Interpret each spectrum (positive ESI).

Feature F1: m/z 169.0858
55.0183:100[C3H3O+] 67.0545:6[C5H7+] 69.0702:36[C5H9+] 79.0544:8[C6H7+ (loss of C3H6O3)] 81.0700:5[C6H9+ (loss of C3H4O3)] 91.0542:6[C7H7+ (loss of C2H6O3)] 95.0855:65[C7H11+ (loss of C2H2O3)] 97.0648:24[C6H9O+ (loss of C3H4O2)] 105.0699:14[C8H9+ (loss of CH2O2 + H2O)] 107.0492:5[C7H7O+ (loss of C2H6O2)] 107.0855:19[C8H11+ (loss of CH2O3)] 109.0648:18[C7H9O+ (loss of C2H4O2)] 123.0804:28[C8H11O+ (loss of CH2O2)] 133.0648:5[C9H9O+ (loss of 2 H2O)] 151.0754:14[C9H11O2+ (loss of H2O)] 169.0868:15[precursor]
Which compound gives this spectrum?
Composition C9H13O3+; not identified further. RT 202 s.

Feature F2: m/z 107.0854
53.0391:8[C4H5+ (loss of C4H6)] 65.0390:9[C5H5+ (loss of C3H6)] 67.0546:10[C5H7+ (loss of C3H4)] 79.0544:100[C6H7+ (loss of C2H4)] 91.0542:91[C7H7+ (loss of CH4)] 95.0492:7 97.0077:4 105.0699:30 107.0855:69[precursor]
Which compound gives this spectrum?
Composition C8H11+; not identified further. Co-elutes with F1, which gives this ion as a fragment: possibly formed in the source. RT 203 s.

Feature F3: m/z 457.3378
70.0654:3 72.0809:13[C4H10N+] 84.0808:15[C5H10N+] 86.0965:100[C5H12N+] 128.0709:7[C6H10NO2+] 130.0862:8[C6H12NO2+] 185.1649:35[C10H21N2O+] 199.1811:3 213.1597:33[C11H21N2O2+] 245.1856:25[C12H25N2O3+] 275.2009:8 293.2104:30[C18H29O3+] 311.2214:10[C18H31O4+]
Which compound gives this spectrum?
C23H45N4O5+; most likely C23H44N4O5 as [M+H]+. No structure assigned. RT 204 s.

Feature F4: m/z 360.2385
60.0813:32[C3H10N+] 67.0546:5[C5H7+] 69.0702:4[C5H9+] 84.0810:23[C5H10N+] 85.0285:100[C4H5O2+] 85.0650:3 86.0965:4[C5H12N+] 93.0699:3 95.0854:5[C7H11+] 97.0649:4[C6H9O+] 135.1168:25[C10H15+] 144.1018:4[C7H14NO2+] 153.1274:25[C10H17O+] 180.0615:4 181.1211:4 199.1328:6[C11H19O3+] 217.1436:45[C11H21O4+] 301.1648:15[C15H25O6+ (loss of C3H9N)] 360.2381:91[precursor]
Annotation?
CAR 11:1;O2, C18H33NO6, [M+H]+; acylcarnitine by its class-specific fragments. Only the carbons, unsaturation and extra oxygens of the chain are known. RT 210 s.

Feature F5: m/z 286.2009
60.0813:6[C3H10N+] 70.0655:7[C4H8N+] 85.0285:100[C4H5O2+] 86.0966:3 91.9122:6 95.0854:3 97.1011:5[C7H13+] 227.1279:13[C12H19O4+ (loss of C3H9N)] 268.2264:17 286.2006:46[precursor]
What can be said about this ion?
[M+H]+ of CAR 8:1, C15H27NO4 (rule-based lipid annotation). Double-bond position and branching are not determined. RT 205 s.

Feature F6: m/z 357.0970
86.0965:2 123.0440:2[C7H7O2+] 161.0231:3[C9H5O3+] 161.0598:2 181.0496:17[C9H9O4+] 203.0702:11[C12H11O3+] 223.0593:5[C11H11O5+] 269.0809:9[C16H13O4+ (loss of C3H4O3)] 296.0683:3 297.0755:59[C17H13O5+ (loss of C2H4O2)] 298.0787:4 311.0908:12[C18H15O5+ (loss of CH2O2)] 314.0779:11[C17H14O6+•] 321.0753:7[C19H13O5+ (loss of 2 H2O)] 339.0851:3[C19H15O6+ (loss of H2O)] 357.0970:100[precursor]
Annotation?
C19H17O7+; most likely C19H16O7 as [M+H]+. No structure assigned. RT 203 s.

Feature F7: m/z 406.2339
58.0655:4[C3H8N+] 63.9278:5 77.8708:4 84.0448:5[C4H6NO+] 84.0808:10[C5H10N+] 86.0966:41[C5H12N+] 100.0760:6[C5H10NO+] 110.0963:5[C7H12N+] 112.1119:25[C7H14N+] 120.0804:5[C8H10N+] 126.1278:6[C8H16N+] 127.0863:8[C6H11N2O+] 140.9148:4 149.1776:5 169.1337:27[C9H17N2O+] 197.1305:6 213.1598:100[C11H21N2O2+] 241.1538:24[C12H21N2O3+] 290.7451:4 355.6538:5 364.6524:5
Best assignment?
C21H32N3O5+; most likely C21H31N3O5 as [M+H]+. No structure assigned. RT 211 s.

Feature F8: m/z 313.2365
67.0545:41[C5H7+] 69.0702:26[C5H9+] 79.0544:22[C6H7+] 81.0701:48[C6H9+] 83.0857:16[C6H11+] 91.0544:18[C7H7+] 93.0698:46[C7H9+] 95.0855:46[C7H11+] 97.0647:9[C6H9O+] 97.1013:17[C7H13+] 105.0700:17[C8H9+] 107.0854:39[C8H11+] 109.1012:36[C8H13+] 119.0492:10 119.0856:10[C9H11+] 121.1012:64[C9H13+] 125.0959:20[C8H13O+] 129.0694:17 135.1168:49[C10H15+] 137.0598:58 147.1168:20[C11H15+] 149.1328:16[C11H17+] 151.0753:100[C9H11O2+] 157.0649:9 189.0910:57 253.1219:10 259.2055:18[C18H27O+ (loss of 3 H2O)] 277.2155:49[C18H29O2+ (loss of 2 H2O)]
What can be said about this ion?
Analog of FA 18:2;O; mass difference +15.9949, +O. Ion C18H33O4+, neutral C18H32O4. Treat the relationship as a lead only. RT 214 s.

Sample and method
Sample origin: Mus musculus
Mass spectrometer: Q Exactive
Sample: method: C18 reverse phase, positive mode, Q Exactive; material: feces; setting: normal light:dark cycle; social defeat: SHC; strain: C57BL/6N; time: day 48; treatment: heat-killed Mycobacterium vaccae immunization (vs vehicle); latitude and longitude as deposited: 40.10 N, 107.25 W
Dataset: ONR Primary - Stool
